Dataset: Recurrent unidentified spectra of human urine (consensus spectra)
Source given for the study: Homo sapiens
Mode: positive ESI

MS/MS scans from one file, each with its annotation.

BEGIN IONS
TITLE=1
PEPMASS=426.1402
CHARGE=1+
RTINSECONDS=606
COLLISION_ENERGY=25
147.0444 100 C9H7O2+
250.1072 55 C13H16NO4+
250.1806 23
250.1444 19 C14H20NO3+
190.0865 13 C11H12NO2+
426.1439 11 C19H24NO10+ (precursor)
232.0968 10 C13H14NO3+
406.0525 7
292.0573 7
249.1100 7
250.0738 7
131.0081 6
281.0101 6
55.9306 5
END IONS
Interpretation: Ion C19H24NO10+, likely [M+H]+ of C19H23NO10; structure open.
Ranked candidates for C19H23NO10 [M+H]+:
  O=C(O)CCCNC(=O)C=Cc1ccc(OC2OC(C(=O)O)C(O)C(O)C2O)cc1 (in silico): 17%
  not listed: 83%

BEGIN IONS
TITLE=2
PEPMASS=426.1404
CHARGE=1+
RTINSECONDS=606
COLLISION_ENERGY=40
147.0444 100 C9H7O2+
250.1807 19
250.1075 16 C13H16NO4+
190.0862 11 C11H12NO2+
232.0971 7 C13H14NO3+
250.1442 5 C14H20NO3+
187.1733 4
232.1344 4
223.0273 4
210.8224 3
357.4431 3
422.9325 3
382.3557 3
61.0060 3
END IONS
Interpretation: Ion C19H24NO10+, likely [M+H]+ of C19H23NO10; structure open. Likely class: Organooxygen compounds.
Ranked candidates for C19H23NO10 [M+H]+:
  O=C(O)CCCNC(=O)C=Cc1ccc(OC2OC(C(=O)O)C(O)C(O)C2O)cc1 (in silico): 17%
  not listed: 83%

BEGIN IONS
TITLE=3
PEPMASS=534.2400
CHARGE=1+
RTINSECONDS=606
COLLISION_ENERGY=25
341.1808 100 C14H29O9+
103.0390 69 C4H7O3+
133.0859 54 C6H13O3+
89.0597 33 C4H9O2+
235.1177 16 C10H19O6+
147.0652 16 C6H11O4+
295.1754 16 C13H27O7+
177.1122 15 C8H17O4+
207.1228 14 C9H19O5+
323.1700 9 C14H27O8+
131.0703 9 C6H11O3+
87.0440 9 C4H7O2+
191.0915 9 C8H15O5+
175.0965 8 C8H15O4+
END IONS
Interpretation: Ion C20H40NO15+, likely [M+NH4]+ of C20H36O15; structure open. Likely class: Organooxygen compounds.
Ranked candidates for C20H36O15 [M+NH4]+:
  O=C(COCCOCCOCCOCCOCCOCCO)OC1OC(C(=O)O)C(O)C(O)C1O (in silico): 15%
  not listed: 85%

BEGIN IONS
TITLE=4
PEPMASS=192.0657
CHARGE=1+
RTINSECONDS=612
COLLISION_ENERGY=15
192.0657 100 C10H10NO3+ (precursor)
146.0602 16 C9H8NO+ (CH2O2 lost)
167.0417 6
150.9358 4
168.9464 4
158.0363 3 C10H6O2+•
130.0652 2 C9H8N+ (CH2O3 lost)
177.0422 2 C9H7NO3+•
168.9784 1
135.0442 1 C8H7O2+ (C2H3NO lost)
174.1489 1
167.9770 1
END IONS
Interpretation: The ion is C10H10NO3+.

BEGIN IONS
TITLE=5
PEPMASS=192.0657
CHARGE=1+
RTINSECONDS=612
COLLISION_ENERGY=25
192.0656 100 C10H10NO3+ (precursor)
146.0602 31 C9H8NO+ (CH2O2 lost)
177.0421 27 C9H7NO3+•
130.0652 9 C9H8N+ (CH2O3 lost)
167.0417 8
150.9357 7
168.9463 6
158.0363 5 C10H6O2+•
124.0758 5
135.0442 2 C8H7O2+ (C2H3NO lost)
164.0707 2 C9H10NO2+ (CO lost)
56.9649 2
116.9663 2
140.9820 2
END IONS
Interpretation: The ion is C10H10NO3+.

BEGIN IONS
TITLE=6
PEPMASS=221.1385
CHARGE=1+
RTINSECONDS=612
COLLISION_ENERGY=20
89.0600 100 C4H9O2+
133.0862 36 C6H13O3+ (C4H8O2 lost)
216.0909 14
193.0693 9
131.9856 8
198.0806 7
174.9915 6
203.1070 6
165.0549 6
149.9962 6
160.9646 6
132.9696 5
179.1068 5
90.9768 5
END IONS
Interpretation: Ion C10H21O5+, likely [M+H]+ of C10H20O5; structure open.
Ranked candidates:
  15-Crown-5, C1COCCOCCOCCOCCO1 as [M+H]+: 50%
  pentaethylene glycol, OCCOCCOCCOCCOCCO as [M+H-H2O]+: 14%
  not listed: 36%

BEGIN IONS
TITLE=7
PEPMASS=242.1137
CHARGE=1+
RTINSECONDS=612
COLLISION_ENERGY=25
242.1141 100 C10H16N3O4+ (precursor)
224.1033 35 C10H14N3O3+ (H2O lost)
114.0665 21 C4H8N3O+
168.0577 6
70.0654 4 C4H8N+
224.1286 4
186.0498 4
237.0439 4
178.2262 3
214.0979 3
164.0819 2 C8H10N3O+ (C2H6O3 lost)
196.1086 2 C9H14N3O2+ (CH2O2 lost)
152.0817 2 C7H10N3O+ (C3H6O3 lost)
135.0809 2 C9H11O+
END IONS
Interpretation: The ion is C10H16N3O4+.

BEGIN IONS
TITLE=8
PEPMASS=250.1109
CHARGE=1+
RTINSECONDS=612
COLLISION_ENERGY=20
130.0500 100 C5H8NO3+
88.0394 56 C3H6NO2+
145.0680 38 C7H13OS+
122.0270 28 C3H8NO2S+
69.0700 26 C5H9+
58.0652 24 C3H8N+
191.0734 22 C8H15O3S+ (C2H5NO lost)
222.0193 17
250.1076 17
208.0996 16 C8H18NO3S+ (C2H2O lost)
226.9260 15
189.9712 9
164.0373 9 C5H10NO3S+ (C5H10O lost)
151.0750 9 C9H11O2+ (CH9NO2S lost)
END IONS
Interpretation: Ion C10H20NO4S+, likely [M+H]+ of C10H19NO4S; structure open.

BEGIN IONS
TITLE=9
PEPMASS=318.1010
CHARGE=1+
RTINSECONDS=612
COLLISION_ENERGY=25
318.1008 100 C13H20NO6S+ (precursor)
178.0865 89 C10H12NO2+
135.0808 83 C9H11O+
213.0583 63 C10H13O3S+
133.0651 59 C9H9O+
179.0706 58 C10H11O3+
150.0917 47 C9H12NO+
214.1077 42 C10H16NO4+
151.0757 38 C9H11O2+
196.0971 35 C10H14NO3+
254.0850 31 C12H16NO3S+ (CH2O2 + H2O lost)
211.0426 28 C10H11O3S+
214.0535 21 C9H12NO3S+
88.0396 20 C3H6NO2+
END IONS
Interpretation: Ion C13H20NO6S+, likely [M+H]+ of C13H19NO6S; structure open.

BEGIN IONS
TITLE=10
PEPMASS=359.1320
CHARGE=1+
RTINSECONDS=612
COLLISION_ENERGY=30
183.0996 100 C8H16NaO3+
199.0216 8 C6H8NaO6+
270.0800 6
183.1494 4
243.1086 4
89.0599 3
237.0802 2
238.1071 2
201.0980 2
165.0913 2
147.0765 2
133.0860 2
165.9992 2
183.0666 2
END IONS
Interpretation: Ion C14H24NaO9+, likely [M+Na]+ of C14H24O9; structure open.

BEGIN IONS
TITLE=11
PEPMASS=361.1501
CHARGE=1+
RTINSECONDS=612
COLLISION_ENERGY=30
167.1070 100 C10H15O2+
149.0964 24 C10H13O+
111.0807 14 C7H11O+
121.1016 12 C9H13+
100.0760 9
185.1179 9 C10H17O3+
109.0650 9 C7H9O+
85.0285 7 C4H5O2+
93.0701 6 C7H9+
222.0447 5
130.0654 5
141.0186 5 C6H5O4+
131.0858 4
84.0809 4
END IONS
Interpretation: The ion is C16H25O9+.

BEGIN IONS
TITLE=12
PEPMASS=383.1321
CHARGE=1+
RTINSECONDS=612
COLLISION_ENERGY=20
383.1317 100 C16H24NaO9+ (precursor)
207.0996 62 C10H16NaO3+
273.0586 30 C9H14NaO8+
299.0707 17
342.0756 15
298.0864 13
116.0708 7
229.0388 6
281.0607 6
360.0868 4
229.1547 4
207.0653 4 C11H11O4+
199.0216 4 C6H8NaO6+
173.0924 3
END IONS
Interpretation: Ion C16H24NaO9+, likely [M+Na]+ of C16H24O9; structure open.

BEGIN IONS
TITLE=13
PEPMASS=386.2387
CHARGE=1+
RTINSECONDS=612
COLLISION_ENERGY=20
341.1807 100 C14H29O9+ (C2H7N lost)
103.0389 80 C4H7O3+
133.0859 61 C6H13O3+
89.0596 38 C4H9O2+
386.2388 23 C16H36NO9+ (precursor)
235.1176 19
147.0651 18 C6H11O4+
177.1121 18 C8H17O4+
295.1751 17 C13H27O7+ (C3H9NO2 lost)
207.1227 16 C9H19O5+
87.0440 11 C4H7O2+
131.0702 11 C6H11O3+
323.1702 10 C14H27O8+ (C2H9NO lost)
175.0964 10 C8H15O4+
END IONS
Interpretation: Ion C16H36NO9+, likely [M+NH4]+ of C16H32O9; structure open.
Ranked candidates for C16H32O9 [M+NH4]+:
  CCOC(=O)COCCOCCOCCOCCOCCOCCO: 14%
  not listed: 86%

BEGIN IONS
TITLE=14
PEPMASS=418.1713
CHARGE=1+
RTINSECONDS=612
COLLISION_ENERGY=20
151.0756 100 C9H11O2+
207.1017 29 C12H15O3+
181.0861 14 C10H13O3+
242.0814 9
242.1185 4 C15H16NO2+
242.1397 4
141.0185 3
242.0491 1
241.0459 1
END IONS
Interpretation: Tentative composition C18H28NO10+.

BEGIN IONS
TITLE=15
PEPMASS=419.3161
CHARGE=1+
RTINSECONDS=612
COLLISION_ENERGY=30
149.0235 100 C8H5O3+
71.0858 39 C5H11+
243.1125 35
244.0969 28
57.0701 22 C4H9+
162.1125 22
85.1013 20 C6H13+
225.1025 15
151.0755 10 C9H11O2+
243.0662 9
152.0788 6
395.9928 6
243.0523 6
225.0573 5
END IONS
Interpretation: Ion C26H43O4+, likely [M+H]+ of C26H42O4; structure open. Likely class: Benzene and substituted derivatives.
Ranked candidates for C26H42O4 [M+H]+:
  Maxacalcitol, C=C1C(=CC=C2CCCC3(C)C2CCC3C(C)OCCC(C)(C)O)CC(O)CC1O: 32%
  Diisononyl phthalate, CC(C)CCCCCCOC(=O)c1ccccc1C(=O)OCCCCCCC(C)C: 8%
  Octyl decyl phthalate, CCCCCCCCCCOC(=O)c1ccccc1C(=O)OCCCCCCCC: 7%
  Dinonyl phthalate, CCCCCCCCCOC(=O)c1ccccc1C(=O)OCCCCCCCCC: 5%
  not listed: 48%

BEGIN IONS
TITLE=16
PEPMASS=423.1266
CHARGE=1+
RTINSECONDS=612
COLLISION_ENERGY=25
247.0947 100 C12H16NaO4+
423.1263 29 C18H24NaO10+ (precursor)
308.1585 7
247.1449 6
199.0216 5 C6H8NaO6+
229.0856 5 C14H13O3+
220.0969 4
247.0591 4
247.1305 3
302.1053 3
246.1125 3
253.0394 3
177.0544 3
248.0935 2
END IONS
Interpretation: Ion C18H24NaO10+, likely [M+Na]+ of C18H24O10; structure open.

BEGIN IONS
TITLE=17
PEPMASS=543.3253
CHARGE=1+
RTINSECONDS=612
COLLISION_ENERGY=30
543.3248 100 C23H43N8O7+ (precursor)
175.1190 25 C6H15N4O2+
155.0815 17 C7H11N2O2+
259.1399 14 C10H19N4O4+
127.0866 10 C6H11N2O+
526.2972 10
86.0963 6 C5H12N+
268.1657 6 C13H22N3O3+
369.2140 6 C17H29N4O5+
70.0650 5 C4H8N+
240.1700 4 C10H20N6O+•
216.1344 4 C9H18N3O3+
276.1666 3 C10H22N5O4+
250.1555 3 C13H20N3O2+
END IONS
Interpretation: The ion is best explained as C23H43N8O7+.

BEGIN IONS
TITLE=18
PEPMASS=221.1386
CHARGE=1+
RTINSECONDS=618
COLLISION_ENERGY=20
89.0601 100 C4H9O2+
133.0862 33 C6H13O3+ (C4H8O2 lost)
131.9859 26
160.9648 19
174.9918 16
149.9962 11
132.9698 10
116.9860 9
190.9866 9
216.0909 8
98.9757 7
146.0604 7
175.1121 7
121.1012 7 C9H13+
END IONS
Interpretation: Ion C10H21O5+, likely [M+H]+ of C10H20O5; structure open.
Ranked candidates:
  15-Crown-5, C1COCCOCCOCCOCCO1 as [M+H]+: 50%
  pentaethylene glycol, OCCOCCOCCOCCOCCO as [M+H-H2O]+: 14%
  not listed: 36%

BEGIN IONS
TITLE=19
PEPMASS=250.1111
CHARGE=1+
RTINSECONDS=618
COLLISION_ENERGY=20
130.0502 100 C5H8NO3+
145.0685 54 C7H13OS+
88.0396 45 C3H6NO2+
122.0273 42 C3H8NO2S+
69.0701 33 C5H9+
191.0738 33 C8H15O3S+ (C2H5NO lost)
58.0654 18 C3H8N+
226.9276 16
164.0378 15 C5H10NO3S+ (C5H10O lost)
250.1079 15
208.1000 13 C8H18NO3S+ (C2H2O lost)
194.1263 8
208.9438 7
84.0445 7 C4H6NO+
END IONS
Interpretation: Ion C10H20NO4S+, likely [M+H]+ of C10H19NO4S; structure open. Likely class: Carboxylic acids and derivatives.

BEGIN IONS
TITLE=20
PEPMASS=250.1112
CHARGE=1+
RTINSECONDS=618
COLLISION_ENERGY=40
69.0702 100 C5H9+
84.0447 58 C4H6NO+
76.0219 40 C2H6NS+
58.0654 39 C3H8N+
122.0274 39 C3H8NO2S+
88.0397 35 C3H6NO2+
130.0502 24 C5H8NO3+
84.9599 13
105.0006 12 C3H5O2S+
204.1022 11
56.0496 10 C3H6N+
145.0685 10 C7H13OS+
148.0758 9 C9H10NO+
91.0544 9 C7H7+
END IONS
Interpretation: Ion C10H20NO4S+, likely [M+H]+ of C10H19NO4S; structure open.
Ranked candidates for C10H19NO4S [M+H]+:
  N-acetylfelinine*, CC(=O)NC(CSC(C)(C)CCO)C(=O)O: 15%
  not listed: 85%

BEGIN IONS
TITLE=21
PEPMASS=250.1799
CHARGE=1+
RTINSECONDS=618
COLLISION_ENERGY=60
58.0653 100 C3H8N+
56.9649 10
91.0544 7 C7H7+
84.9599 5
130.0650 4
95.0491 4
135.0439 3
56.0494 3
84.0443 2
223.0031 2
102.9703 2
204.9933 2
67.0543 2
55.0178 2
END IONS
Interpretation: The ion is C15H24NO2+.
Ranked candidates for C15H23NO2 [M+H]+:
  N,O-Desmethyltramadol, CN(C)CC1CCCCC1(O)c1cccc(O)c1: 41%
  COc1cccc(C2(O)CCCC2CN(C)C)c1: 3%
  not listed: 56%

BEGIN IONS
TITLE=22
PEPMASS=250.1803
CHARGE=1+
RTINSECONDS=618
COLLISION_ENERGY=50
58.0653 100 C3H8N+
56.9649 6
84.9597 5
91.0541 3
148.0755 3
204.9932 3
84.0444 3
135.0440 2
130.0650 2
88.0392 2
95.0491 2
102.9703 2
105.0698 2
223.0039 2
END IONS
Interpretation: The ion is C15H24NO2+.
Ranked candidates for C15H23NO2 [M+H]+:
  N,O-Desmethyltramadol, CN(C)CC1CCCCC1(O)c1cccc(O)c1: 41%
  COc1cccc(C2(O)CCCC2CN(C)C)c1: 3%
  not listed: 56%

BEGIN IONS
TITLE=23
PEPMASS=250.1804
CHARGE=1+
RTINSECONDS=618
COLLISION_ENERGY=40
58.0653 100 C3H8N+
56.9647 5
89.0420 3
84.9598 3
196.0281 3
55.0543 3
232.0971 3
93.0698 2
189.9712 2
148.8282 2
110.0967 2
91.0069 2
124.0756 2
186.0916 2
END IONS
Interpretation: The ion is C15H24NO2+.
Ranked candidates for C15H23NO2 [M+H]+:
  N,O-Desmethyltramadol, CN(C)CC1CCCCC1(O)c1cccc(O)c1: 41%
  COc1cccc(C2(O)CCCC2CN(C)C)c1: 3%
  not listed: 56%

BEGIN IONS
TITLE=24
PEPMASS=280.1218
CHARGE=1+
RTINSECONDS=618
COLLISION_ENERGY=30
120.0117 100 C3H6NO2S+
95.0858 30 C7H11+
216.1057 20 C10H18NO2S+ (CH2O2 + H2O lost)
74.0062 11 C2H4NS+
244.1006 10 C11H18NO3S+ (2 H2O lost)
127.0580 6 C7H11S+
217.0897 6 C10H17O3S+ (CH5NO2 lost)
123.0808 6 C8H11O+
88.0396 5 C3H6NO2+
132.0116 5 C4H6NO2S+
198.0952 5 C10H16NOS+ (CH6O4 lost)
170.1002 5 C9H16NS+
130.0655 4 C9H8N+
199.0793 4 C10H15O2S+ (CH7NO3 lost)
END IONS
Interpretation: The ion is C11H22NO5S+.

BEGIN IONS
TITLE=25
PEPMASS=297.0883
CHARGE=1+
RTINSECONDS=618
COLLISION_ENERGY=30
200.0354 100 C6H11NNaO3S+ (C5H7NO lost)
297.0881 97 C11H18N2NaO4S+ (precursor)
209.1286 11 C11H17N2O2+ (HNaO2S lost)
138.0526 7 C5H9NNaO2+
121.0286 5 C7H5O2+
84.0809 5 C5H10N+
269.0928 5 C10H18N2NaO3S+ (CO lost)
251.1393 5
172.0403 4
61.0397 2
251.1796 2
232.0825 2
255.1344 1
141.0182 1
END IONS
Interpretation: Ion C11H18N2NaO4S+, likely [M+Na]+ of C11H18N2O4S; structure open.
Ranked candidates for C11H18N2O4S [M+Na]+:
  CSCCC(NC=O)C(=O)N1CCCC1C(=O)O (in silico): 22%
  not listed: 78%

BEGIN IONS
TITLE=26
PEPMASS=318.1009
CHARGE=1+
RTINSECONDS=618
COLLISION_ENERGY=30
135.0807 100 C9H11O+
178.0865 96 C10H12NO2+
150.0916 90 C9H12NO+
133.0650 79 C9H9O+
179.0706 54 C10H11O3+
151.0756 47 C9H11O2+
213.0583 45 C10H13O3S+
105.0701 35 C8H9+
214.1076 33 C10H16NO4+
88.0396 28 C3H6NO2+
318.1002 26 C13H20NO6S+ (precursor)
165.0372 25 C9H9OS+
254.0849 24 C12H16NO3S+ (CH2O2 + H2O lost)
85.0286 23 C4H5O2+
END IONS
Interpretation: Ion C13H20NO6S+, likely [M+H]+ of C13H19NO6S; structure open. Likely class: Carboxylic acids and derivatives.

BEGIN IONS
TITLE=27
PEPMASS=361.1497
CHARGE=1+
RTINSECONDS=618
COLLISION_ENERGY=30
167.1070 100 C10H15O2+
149.0966 27 C10H13O+
111.0805 16 C7H11O+
121.1013 12 C9H13+
109.0649 10 C7H9O+
185.1174 10 C10H17O3+
93.0700 9 C7H9+
298.1446 7
232.9283 7
86.0964 6
84.0810 6
319.0964 6
183.9802 5
259.0084 5
END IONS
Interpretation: The ion is C16H25O9+.

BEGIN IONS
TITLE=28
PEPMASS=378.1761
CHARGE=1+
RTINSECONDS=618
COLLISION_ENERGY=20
167.1071 100 C10H15O2+
274.0728 33
149.0966 18 C10H13O+
350.0350 8
141.0184 5 C6H5O4+
111.0443 5 C6H7O2+
121.1014 4
292.0848 4
169.0979 3
325.1295 3
191.9790 2
362.9924 2
203.0689 2
207.0166 2
END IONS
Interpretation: Ion C16H28NO9+, likely [M+NH4]+ of C16H24O9; structure open.

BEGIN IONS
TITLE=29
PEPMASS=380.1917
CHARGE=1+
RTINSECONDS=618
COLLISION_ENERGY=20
157.1225 100 C9H17O2+
186.1492 7 C10H20NO2+
352.1162 6
93.0700 5 C7H9+
311.0812 3
151.1119 3
358.0138 3
258.0660 2
329.0917 2
299.3000 2
283.0999 2
326.1064 2
378.4570 2
330.8019 2
END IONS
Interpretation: Ion C16H30NO9+, likely [M+NH4]+ of C16H26O9; structure open. Another ion of the same compound would help confirm this.

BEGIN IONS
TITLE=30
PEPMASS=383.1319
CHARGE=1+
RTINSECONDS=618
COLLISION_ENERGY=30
207.0996 100 C10H16NaO3+
273.0587 40 C9H14NaO8+
299.0707 31
383.1315 25 C16H24NaO9+ (precursor)
97.0263 16 C3H6NaO2+
199.0221 9 C6H8NaO6+
281.0606 9
116.0707 8
178.2253 8
298.0872 7
245.0601 7
70.0652 6
229.0389 6
207.0657 5 C11H11O4+
END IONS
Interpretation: Ion C16H24NaO9+, likely [M+Na]+ of C16H24O9; structure open.

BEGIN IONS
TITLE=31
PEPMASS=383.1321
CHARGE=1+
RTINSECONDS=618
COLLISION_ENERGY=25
207.0997 100 C10H16NaO3+
383.1317 56 C16H24NaO9+ (precursor)
299.0709 47
273.0586 40 C9H14NaO8+
298.0860 28
281.0602 15
116.0708 9
97.0261 7 C3H6NaO2+
342.0801 7
130.0653 7
229.0386 6
316.0982 5
267.0921 5
185.0490 5
END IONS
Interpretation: Ion C16H24NaO9+, likely [M+Na]+ of C16H24O9; structure open.

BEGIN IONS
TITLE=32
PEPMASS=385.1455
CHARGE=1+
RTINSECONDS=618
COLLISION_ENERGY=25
385.1456 100 C16H26NaO9+ (precursor)
209.1155 9 C10H18NaO3+
209.0799 1
191.1067 1 C12H15O2+
191.1183 1
END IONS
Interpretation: Ion C16H26NaO9+, likely [M+Na]+ of C16H26O9; structure open.

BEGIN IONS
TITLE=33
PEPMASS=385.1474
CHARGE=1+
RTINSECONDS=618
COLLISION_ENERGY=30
209.1150 100 C10H18NaO3+
385.1467 55 C16H26NaO9+ (precursor)
167.0704 5 C9H11O3+
191.1180 4
340.1735 4
130.0653 3
199.0213 3
203.0340 2
191.1064 2
176.0708 2
209.1647 2
177.0743 2
257.1177 1
END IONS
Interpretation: Ion C16H26NaO9+, likely [M+Na]+ of C16H26O9; structure open.
